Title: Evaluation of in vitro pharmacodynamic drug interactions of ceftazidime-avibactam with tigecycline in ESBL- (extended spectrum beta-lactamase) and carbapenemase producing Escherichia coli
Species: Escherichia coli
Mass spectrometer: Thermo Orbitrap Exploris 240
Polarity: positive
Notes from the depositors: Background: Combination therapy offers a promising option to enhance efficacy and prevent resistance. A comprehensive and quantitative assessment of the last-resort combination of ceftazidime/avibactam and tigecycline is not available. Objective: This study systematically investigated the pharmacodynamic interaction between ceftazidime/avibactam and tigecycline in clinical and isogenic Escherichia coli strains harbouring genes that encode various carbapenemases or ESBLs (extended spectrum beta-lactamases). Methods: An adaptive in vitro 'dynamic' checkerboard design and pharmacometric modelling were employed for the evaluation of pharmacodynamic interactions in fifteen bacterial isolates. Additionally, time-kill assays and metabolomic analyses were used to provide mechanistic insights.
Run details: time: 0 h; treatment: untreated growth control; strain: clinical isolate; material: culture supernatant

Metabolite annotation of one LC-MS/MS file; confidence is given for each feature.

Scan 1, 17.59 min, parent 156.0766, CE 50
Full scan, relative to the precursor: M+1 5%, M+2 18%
156.0769 (12) [C6H10N3O2+ (precursor)]
110.0712 (100) [C5H8N3+ loss of CH2O2]
95.0605 (11) [C5H7N2+ loss of CH3NO2]
93.0449 (9) [C5H5N2+ loss of CH5NO2]
83.0604 (15) [C4H7N2+ loss of C2H3NO2]
68.9572 (5)
60.0564 (6)
44.9838 (4)
42.9105 (4)
Annotation: Ion formula C6H10N3O2+; adduct and structure open. Class: Carboxylic acids and derivatives. Possibly formed in the source.

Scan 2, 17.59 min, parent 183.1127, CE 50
183.1125 (63) [C9H15N2O2+ (precursor)]
84.0443 (63) [C4H6NO+ loss of C5H9NO]
70.0652 (100) [C4H8N+]
48.0595 (41)
Annotation: Ion C9H15N2O2+, likely [M+H]+ of C9H14N2O2; structure open.

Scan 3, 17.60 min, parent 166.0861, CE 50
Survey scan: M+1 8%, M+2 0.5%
120.0807 (100) [C8H10N+ loss of CH2O2]
103.0542 (14) [C8H7+ loss of CH5NO2]
Annotation: [M+H]+, C9H11NO2, NC(Cc1ccccc1)C(=O)O, Phenylalanine [level 2]. (Organic acids and derivatives / Carboxylic acids and derivatives)

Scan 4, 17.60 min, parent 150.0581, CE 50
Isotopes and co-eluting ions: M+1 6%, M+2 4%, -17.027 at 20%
133.0315 (22) [C5H9O2S+ loss of NH3]
133.0207 (4)
104.0528 (40) [C4H10NS+ loss of CH2O2]
102.0550 (11) [C4H8NO2+ loss of CH4S]
87.0265 (10) [C4H7S+ loss of CH5NO2]
84.0448 (6) [C4H6NO+ loss of CH6OS]
74.0601 (7) [C3H8NO+ loss of C2H4OS]
74.0235 (7) [C2H4NO2+ loss of C3H8S]
61.0106 (62) [C2H5S+ loss of C3H7NO2]
56.0494 (100) [C3H6N+ loss of C2H6O2S]
Annotation: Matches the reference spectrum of Methionine. Formula C5H11NO2S, ion [M+H]+, structure CSCCC(N)C(=O)O.

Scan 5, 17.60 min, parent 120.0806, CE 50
120.0807 (100) [C8H10N+ (precursor)]
103.0541 (48) [C8H7+ loss of NH3]
102.0545 (5)
93.0698 (10) [C7H9+ loss of HCN]
91.0541 (4) [C7H7+ loss of CH3N]
77.0386 (3) [C6H5+ loss of C2H5N]
74.0599 (32)
57.0333 (3)
56.0494 (30) [C3H6N+ loss of C5H4]
42.0337 (2) [C2H4N+ loss of C6H6]
Annotation: Ion formula C8H10N+; adduct and structure open. Possibly formed in the source.

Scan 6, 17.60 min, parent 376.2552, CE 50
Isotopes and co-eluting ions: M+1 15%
147.1131 (7) [C6H15N2O2+]
130.0868 (11) [C6H12NO2+]
129.1022 (73) [C6H13N2O+]
84.0806 (100) [C5H10N+]
84.0443 (10) [C4H6NO+]
74.0600 (11) [C3H8NO+]
Annotation: Ion C16H34N5O5+, likely [M+H]+ of C16H33N5O5; structure open. Class: Polypeptides.
Candidates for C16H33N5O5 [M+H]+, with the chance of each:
- lysylthreonyllysine, CC(O)C(NC(=O)C(N)CCCCN)C(=O)NC(CCCCN)C(=O)O, p=0.21
- threonyllysyllysine, CC(O)C(N)C(=O)NC(CCCCN)C(=O)NC(CCCCN)C(=O)O, p=0.06
- other, p=0.73

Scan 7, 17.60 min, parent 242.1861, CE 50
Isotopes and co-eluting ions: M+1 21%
242.1851 (16) [C12H24N3O2+ (precursor)]
225.1600 (100) [C12H21N2O2+ loss of NH3]
197.1662 (28)
167.8030 (16)
141.1024 (47) [C7H13N2O+]
113.0344 (18) [C4H5N2O2+]
112.0755 (25) [C6H10NO+]
86.0965 (56) [C5H12N+]
85.0396 (44) [C3H5N2O+]
84.0807 (90) [C5H10N+]
Annotation: Ion C12H24N3O2+, likely [M+H]+ of C12H23N3O2; structure open.
Candidates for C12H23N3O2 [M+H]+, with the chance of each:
- 3-(4-aminobutyl)-6-(2-methylpropyl)piperazine-2,5-dione, CC(C)CC1NC(=O)C(CCCCN)NC1=O, p=0.29
- 3-(4-aminobutyl)-6-[(2S)-butan-2-yl]piperazine-2,5-dione, CCC(C)C1NC(=O)C(CCCCN)NC1=O (in silico), p=0.10
- other, p=0.61

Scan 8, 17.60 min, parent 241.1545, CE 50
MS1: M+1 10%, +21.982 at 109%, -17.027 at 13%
241.1552 (34) [C12H21N2O3+ (precursor)]
195.1499 (21) [C11H19N2O+ loss of CH2O2]
118.9740 (14)
86.0964 (56) [C5H12N+]
84.1088 (16)
82.0652 (31) [C5H8N+]
72.0806 (100) [C4H10N+]
70.0651 (33) [C4H8N+]
69.0699 (16) [C5H9+]
57.8958 (15)
Annotation: Ion formula C12H21N2O3+; adduct and structure open. Class: Carboxylic acids and derivatives.
